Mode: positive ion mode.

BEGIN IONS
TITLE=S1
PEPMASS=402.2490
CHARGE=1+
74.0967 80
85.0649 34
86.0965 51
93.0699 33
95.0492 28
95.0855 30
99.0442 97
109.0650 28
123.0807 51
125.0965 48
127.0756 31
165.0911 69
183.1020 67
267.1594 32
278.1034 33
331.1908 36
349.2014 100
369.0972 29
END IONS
Fragments: 349.2014 C20H29O5+, 165.0911 C10H13O2+, 99.0442 C5H7O2+. The ion is C20H36NO7+. Estimated probability 0.91. It comes off at 3.5 min.

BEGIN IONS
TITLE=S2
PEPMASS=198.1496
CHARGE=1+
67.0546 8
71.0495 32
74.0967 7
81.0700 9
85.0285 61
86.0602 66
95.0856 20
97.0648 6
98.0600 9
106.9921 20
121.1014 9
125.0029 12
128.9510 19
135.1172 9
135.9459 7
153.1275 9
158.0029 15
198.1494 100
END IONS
Fragment formulas: 86.0602 C4H8NO+, 85.0285 C4H5O2+, 71.0495 C4H7O+. The ion is C11H20NO2+. Estimated probability 0.99. It comes off at 3.5 min.

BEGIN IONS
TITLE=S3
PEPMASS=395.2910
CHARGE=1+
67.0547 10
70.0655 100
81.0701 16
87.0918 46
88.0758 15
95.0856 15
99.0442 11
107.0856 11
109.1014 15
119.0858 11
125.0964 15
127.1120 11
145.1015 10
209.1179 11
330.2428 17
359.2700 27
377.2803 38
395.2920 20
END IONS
Fragments: 377.2803 C22H37N2O3+, 359.2700 C22H35N2O2+, 330.2428 C21H32NO2+, 87.0918 C4H11N2+, 81.0701 C6H9+, 70.0655 C4H8N+. Likely formula C22H38N2O4 ([M+H]+, ion C22H39N2O4+). Estimated probability 0.79. It comes off at 3.9 min.

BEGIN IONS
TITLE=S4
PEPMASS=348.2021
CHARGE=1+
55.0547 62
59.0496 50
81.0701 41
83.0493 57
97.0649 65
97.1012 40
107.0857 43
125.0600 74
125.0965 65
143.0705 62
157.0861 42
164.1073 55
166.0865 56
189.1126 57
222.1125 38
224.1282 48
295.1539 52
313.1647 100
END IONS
Assigned ions: 313.1647 C16H25O6+, 125.0965 C8H13O+, 125.0600 C7H9O2+, 97.0649 C6H9O+. The ion is C16H30NO7+. Estimated probability 0.93. It comes off at 3.5 min.

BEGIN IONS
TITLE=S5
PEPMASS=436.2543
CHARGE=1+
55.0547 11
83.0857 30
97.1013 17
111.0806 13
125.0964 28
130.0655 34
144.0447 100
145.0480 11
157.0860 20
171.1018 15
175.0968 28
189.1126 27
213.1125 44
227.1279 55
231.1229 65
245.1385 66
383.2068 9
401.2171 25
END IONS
Fragments: 245.1385 C12H21O5+, 231.1229 C11H19O5+, 227.1279 C12H19O4+, 213.1125 C11H17O4+. The ion is C20H38NO9+. Estimated probability 0.98. It comes off at 3.8 min.

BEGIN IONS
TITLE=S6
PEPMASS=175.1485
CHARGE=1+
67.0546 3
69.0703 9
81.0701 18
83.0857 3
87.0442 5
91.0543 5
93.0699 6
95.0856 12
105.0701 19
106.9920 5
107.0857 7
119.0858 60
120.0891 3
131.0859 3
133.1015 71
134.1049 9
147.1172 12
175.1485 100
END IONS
Peaks explained: 147.1172 C11H15+, 133.1015 C10H13+, 119.0858 C9H11+, 105.0701 C8H9+, 95.0856 C7H11+, 81.0701 C6H9+. The ion is C13H19+. Estimated probability 1.00. It comes off at 3.7 min.

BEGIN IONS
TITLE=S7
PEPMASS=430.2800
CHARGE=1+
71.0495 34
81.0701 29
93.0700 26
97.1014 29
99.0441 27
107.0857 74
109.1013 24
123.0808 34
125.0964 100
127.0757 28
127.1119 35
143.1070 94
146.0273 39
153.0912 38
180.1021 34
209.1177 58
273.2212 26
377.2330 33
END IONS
Assigned ions: 143.1070 C8H15O2+, 125.0964 C8H13O+, 107.0857 C8H11+. The ion is C22H40NO7+. Estimated probability 0.99. It comes off at 3.8 min.

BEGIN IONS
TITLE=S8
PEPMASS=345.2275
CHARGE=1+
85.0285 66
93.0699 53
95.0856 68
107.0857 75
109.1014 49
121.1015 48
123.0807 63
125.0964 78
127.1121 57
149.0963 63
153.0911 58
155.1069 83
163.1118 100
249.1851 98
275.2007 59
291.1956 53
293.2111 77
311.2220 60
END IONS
Peaks explained: 249.1851 C16H25O2+, 163.1118 C11H15O+, 155.1069 C9H15O2+, 125.0964 C8H13O+, 107.0857 C8H11+, 95.0856 C7H11+. The ion is C18H33O6+. Estimated probability 0.94. It comes off at 3.7 min.

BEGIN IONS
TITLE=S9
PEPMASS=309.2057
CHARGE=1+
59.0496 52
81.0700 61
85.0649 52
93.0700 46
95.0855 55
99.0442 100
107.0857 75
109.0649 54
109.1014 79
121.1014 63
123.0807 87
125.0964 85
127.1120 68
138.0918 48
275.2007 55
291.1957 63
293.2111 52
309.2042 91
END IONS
Fragment formulas: 125.0964 C8H13O+, 123.0807 C8H11O+, 99.0442 C5H7O2+. The ion is C18H29O4+. Estimated probability 1.00. It comes off at 3.8 min.

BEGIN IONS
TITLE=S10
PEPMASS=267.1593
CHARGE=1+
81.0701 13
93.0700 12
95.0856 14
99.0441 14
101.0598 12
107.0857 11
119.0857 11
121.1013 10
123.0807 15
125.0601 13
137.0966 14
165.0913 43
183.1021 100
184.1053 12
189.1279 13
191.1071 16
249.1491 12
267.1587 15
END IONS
The ion is C15H23O4+. Estimated probability 1.00. It comes off at 3.6 min.

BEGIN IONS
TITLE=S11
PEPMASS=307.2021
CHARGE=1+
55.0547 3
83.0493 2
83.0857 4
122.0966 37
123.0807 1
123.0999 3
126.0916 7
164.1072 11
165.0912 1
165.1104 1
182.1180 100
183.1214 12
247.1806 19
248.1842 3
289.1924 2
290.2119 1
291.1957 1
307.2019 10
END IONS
Fragment formulas: 247.1806 C15H23N2O+, 182.1180 C10H16NO2+, 164.1072 C10H14NO+, 122.0966 C8H12N+. Best ion formula, uncertain: C17H27N2O3+. Estimated probability 0.51. It comes off at 3.6 min.

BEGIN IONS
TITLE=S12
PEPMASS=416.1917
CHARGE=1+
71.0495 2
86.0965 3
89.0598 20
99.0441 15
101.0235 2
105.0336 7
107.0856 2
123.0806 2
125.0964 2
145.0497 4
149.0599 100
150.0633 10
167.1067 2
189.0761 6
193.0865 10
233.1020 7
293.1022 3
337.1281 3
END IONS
Assigned ions: 233.1020 C10H17O6+, 193.0865 C11H13O3+, 149.0599 C9H9O2+, 105.0336 C7H5O+, 99.0441 C5H7O2+, 89.0598 C4H9O2+. Likely formula C19H26O9 ([M+NH4]+, ion C19H30NO9+). Estimated probability 0.97. It comes off at 3.8 min.
Candidates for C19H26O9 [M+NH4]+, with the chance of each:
- O=C(CCC(=O)OCCOCCOC(=O)c1ccccc1)OCCOCCO (in silico): 21%
- none of these: 79%

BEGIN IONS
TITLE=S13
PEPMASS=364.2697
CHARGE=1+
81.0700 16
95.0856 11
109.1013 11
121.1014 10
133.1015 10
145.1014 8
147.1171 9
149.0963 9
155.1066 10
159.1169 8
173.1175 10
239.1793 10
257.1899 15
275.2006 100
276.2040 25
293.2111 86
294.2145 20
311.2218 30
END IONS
Fragment formulas: 311.2218 C18H31O4+, 293.2111 C18H29O3+, 275.2006 C18H27O2+. Likely formula C18H34O6 ([M+NH4]+, ion C18H38NO6+). Estimated probability 0.96. It comes off at 3.7 min.
Candidates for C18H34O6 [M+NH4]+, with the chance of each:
- Phloionic acid, O=C(O)CCCCCCCC(O)C(O)CCCCCCCC(=O)O: 46%
- none of these: 54%

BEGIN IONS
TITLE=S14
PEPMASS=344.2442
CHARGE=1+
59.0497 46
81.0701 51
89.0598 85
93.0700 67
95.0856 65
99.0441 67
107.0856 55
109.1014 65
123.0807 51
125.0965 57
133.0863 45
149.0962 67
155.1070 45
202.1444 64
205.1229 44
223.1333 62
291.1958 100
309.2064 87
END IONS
Fragment formulas: 309.2064 C18H29O4+, 291.1958 C18H27O3+, 149.0962 C10H13O+, 99.0441 C5H7O2+, 95.0856 C7H11+, 93.0700 C7H9+. The ion is C18H34NO5+. Estimated probability 0.93. It comes off at 3.8 min.

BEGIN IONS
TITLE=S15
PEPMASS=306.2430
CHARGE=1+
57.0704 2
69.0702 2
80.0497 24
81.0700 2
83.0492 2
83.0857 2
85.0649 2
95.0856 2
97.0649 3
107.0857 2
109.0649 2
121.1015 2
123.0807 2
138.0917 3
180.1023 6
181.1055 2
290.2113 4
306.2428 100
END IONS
Fragments: 290.2113 C18H28NO2+, 180.1023 C10H14NO2+, 138.0917 C8H12NO+, 97.0649 C6H9O+, 80.0497 C5H6N+, 69.0702 C5H9+. The ion is C19H32NO2+. Estimated probability 1.00. It comes off at 3.9 min.

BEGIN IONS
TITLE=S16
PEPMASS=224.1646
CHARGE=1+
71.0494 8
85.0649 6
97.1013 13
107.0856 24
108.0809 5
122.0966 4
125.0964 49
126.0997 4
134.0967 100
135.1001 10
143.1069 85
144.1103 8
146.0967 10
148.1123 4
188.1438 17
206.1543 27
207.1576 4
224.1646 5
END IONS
The ion is C13H22NO2+. Estimated probability 1.00. It comes off at 3.8 min.

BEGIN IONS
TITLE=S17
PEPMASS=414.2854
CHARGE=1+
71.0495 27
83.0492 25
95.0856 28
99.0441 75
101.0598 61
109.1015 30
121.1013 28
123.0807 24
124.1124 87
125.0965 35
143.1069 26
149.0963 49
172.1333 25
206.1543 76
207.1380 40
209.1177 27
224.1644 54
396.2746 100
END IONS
Fragment formulas: 396.2746 C22H38NO5+, 124.1124 C8H14N+. Likely formula C22H39NO6 ([M+H]+, ion C22H40NO6+). Estimated probability 0.84. It comes off at 3.6 min.
Candidates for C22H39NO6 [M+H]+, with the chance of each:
- CCC1OC(=O)C(C)C(=O)C(C)CC(C)(OC)CC(C)C(=N)C(C)C(O)C1(C)O: 7%
- CCC1OC(=O)C(C)C(=O)CC(C)C(C)(OC)CC(C)C(=N)C(C)C(O)C1(C)O: 7%
- none of these: 86%

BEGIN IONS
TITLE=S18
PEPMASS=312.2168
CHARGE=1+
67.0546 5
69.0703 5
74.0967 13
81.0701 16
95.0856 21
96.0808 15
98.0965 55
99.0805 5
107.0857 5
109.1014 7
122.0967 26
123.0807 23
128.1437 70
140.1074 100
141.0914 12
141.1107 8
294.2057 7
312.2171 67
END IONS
Fragment formulas: 140.1074 C8H14NO+, 128.1437 C8H18N+, 123.0807 C8H11O+, 122.0967 C8H12N+, 98.0965 C6H12N+, 95.0856 C7H11+. The ion is C17H30NO4+. Estimated probability 0.99. It comes off at 3.9 min.

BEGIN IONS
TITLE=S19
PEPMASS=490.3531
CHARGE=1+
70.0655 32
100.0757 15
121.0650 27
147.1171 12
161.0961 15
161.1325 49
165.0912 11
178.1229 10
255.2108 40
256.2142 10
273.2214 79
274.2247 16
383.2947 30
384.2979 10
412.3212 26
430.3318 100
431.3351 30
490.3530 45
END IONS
Fragment formulas: 430.3318 C27H44NO3+, 273.2214 C19H29O+. The ion is C29H48NO5+. Estimated probability 1.00. It comes off at 3.8 min.

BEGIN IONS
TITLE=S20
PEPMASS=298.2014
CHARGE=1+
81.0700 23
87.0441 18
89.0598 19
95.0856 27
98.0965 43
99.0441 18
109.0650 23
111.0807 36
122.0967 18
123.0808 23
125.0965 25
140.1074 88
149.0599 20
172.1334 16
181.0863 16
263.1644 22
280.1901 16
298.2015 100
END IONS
Assigned ions: 125.0965 C8H13O+, 123.0808 C8H11O+, 111.0807 C7H11O+, 109.0650 C7H9O+, 95.0856 C7H11+, 81.0700 C6H9+. The ion is C16H28NO4+. Estimated probability 0.98. It comes off at 3.6 min.

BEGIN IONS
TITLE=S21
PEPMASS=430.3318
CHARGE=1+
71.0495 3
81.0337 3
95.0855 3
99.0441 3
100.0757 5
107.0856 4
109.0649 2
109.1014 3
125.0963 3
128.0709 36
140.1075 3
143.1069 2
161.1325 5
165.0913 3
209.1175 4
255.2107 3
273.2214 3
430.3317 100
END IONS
Peaks explained: 161.1325 C12H17+, 128.0709 C6H10NO2+, 107.0856 C8H11+, 100.0757 C5H10NO+. The ion is C27H44NO3+. Estimated probability 1.00. It comes off at 3.4 min.

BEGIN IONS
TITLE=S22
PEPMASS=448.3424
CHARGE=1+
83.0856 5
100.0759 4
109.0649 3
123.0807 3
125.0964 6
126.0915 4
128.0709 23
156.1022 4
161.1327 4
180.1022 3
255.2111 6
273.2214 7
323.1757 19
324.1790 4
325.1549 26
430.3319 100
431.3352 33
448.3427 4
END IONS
Main product ions: 430.3319 C27H44NO3+, 128.0709 C6H10NO2+. The ion is C27H46NO4+. Estimated probability 0.96. It comes off at 3.5 min.

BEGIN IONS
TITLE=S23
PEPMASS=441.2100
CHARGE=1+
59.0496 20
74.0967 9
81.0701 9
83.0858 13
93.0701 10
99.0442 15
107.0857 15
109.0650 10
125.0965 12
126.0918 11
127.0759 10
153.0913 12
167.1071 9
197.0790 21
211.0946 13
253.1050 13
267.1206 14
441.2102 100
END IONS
Peaks explained: 197.0790 C8H14NaO4+, 59.0496 C3H7O+. Likely formula C20H34O9 ([M+Na]+, ion C20H34NaO9+). Estimated probability 0.90. It comes off at 3.8 min.

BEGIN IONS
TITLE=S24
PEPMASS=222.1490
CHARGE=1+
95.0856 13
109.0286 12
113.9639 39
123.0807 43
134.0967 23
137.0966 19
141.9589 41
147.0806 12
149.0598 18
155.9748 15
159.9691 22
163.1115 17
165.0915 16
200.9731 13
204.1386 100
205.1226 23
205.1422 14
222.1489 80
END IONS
Peaks explained: 204.1386 C13H18NO+, 123.0807 C8H11O+. The ion is C13H20NO2+. Estimated probability 0.98. It comes off at 3.6 min.

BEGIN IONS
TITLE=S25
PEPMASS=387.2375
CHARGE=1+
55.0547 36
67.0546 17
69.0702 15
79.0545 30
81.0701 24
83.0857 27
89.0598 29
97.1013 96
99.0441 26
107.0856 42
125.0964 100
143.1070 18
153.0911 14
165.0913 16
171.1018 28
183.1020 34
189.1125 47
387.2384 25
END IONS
Assigned ions: 189.1125 C9H17O4+, 125.0964 C8H13O+, 107.0856 C8H11+, 97.1013 C7H13+. The ion is C20H35O7+. Estimated probability 1.00. It comes off at 3.9 min.

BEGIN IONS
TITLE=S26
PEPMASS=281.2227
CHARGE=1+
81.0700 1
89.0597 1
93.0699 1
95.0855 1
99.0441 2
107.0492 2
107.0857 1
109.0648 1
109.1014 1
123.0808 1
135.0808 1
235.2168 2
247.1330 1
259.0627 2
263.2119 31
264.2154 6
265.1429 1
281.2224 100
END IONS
Assigned ions: 263.2119 C16H27N2O+, 235.2168 C15H27N2+, 109.1014 C8H13+, 107.0492 C7H7O+, 99.0441 C5H7O2+, 95.0855 C7H11+. Likely formula C16H28N2O2 ([M+H]+, ion C16H29N2O2+). Estimated probability 0.74. It comes off at 3.4 min.

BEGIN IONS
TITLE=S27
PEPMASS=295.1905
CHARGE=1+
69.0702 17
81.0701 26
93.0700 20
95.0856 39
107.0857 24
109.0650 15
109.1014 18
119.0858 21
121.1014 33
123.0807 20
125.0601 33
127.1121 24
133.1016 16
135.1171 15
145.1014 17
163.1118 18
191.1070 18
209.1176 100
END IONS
Peaks explained: 209.1176 C12H17O3+, 95.0856 C7H11+. Likely formula C17H26O4 ([M+H]+, ion C17H27O4+). Estimated probability 0.86. It comes off at 3.7 min.

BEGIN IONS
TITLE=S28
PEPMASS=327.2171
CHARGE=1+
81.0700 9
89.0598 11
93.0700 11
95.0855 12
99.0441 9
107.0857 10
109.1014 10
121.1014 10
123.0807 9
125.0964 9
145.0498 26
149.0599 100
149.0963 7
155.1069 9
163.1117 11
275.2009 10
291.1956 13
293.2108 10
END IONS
Peaks explained: 149.0599 C9H9O2+, 145.0498 C6H9O4+. The ion is C18H31O5+. Estimated probability 0.93. It comes off at 3.7 min.

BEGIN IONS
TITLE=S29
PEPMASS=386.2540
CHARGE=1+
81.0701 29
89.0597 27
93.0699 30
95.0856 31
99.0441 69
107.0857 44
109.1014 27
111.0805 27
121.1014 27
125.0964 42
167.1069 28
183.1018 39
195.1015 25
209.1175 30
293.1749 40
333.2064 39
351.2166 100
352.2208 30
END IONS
Peaks explained: 351.2166 C20H31O5+, 333.2064 C20H29O4+, 293.1749 C17H25O4+, 125.0964 C8H13O+, 107.0857 C8H11+, 99.0441 C5H7O2+. Likely formula C20H32O6 ([M+NH4]+, ion C20H36NO6+). Estimated probability 0.96. It comes off at 3.8 min.

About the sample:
Sample origin: Homo sapiens
Instrument: Q Exactive
Study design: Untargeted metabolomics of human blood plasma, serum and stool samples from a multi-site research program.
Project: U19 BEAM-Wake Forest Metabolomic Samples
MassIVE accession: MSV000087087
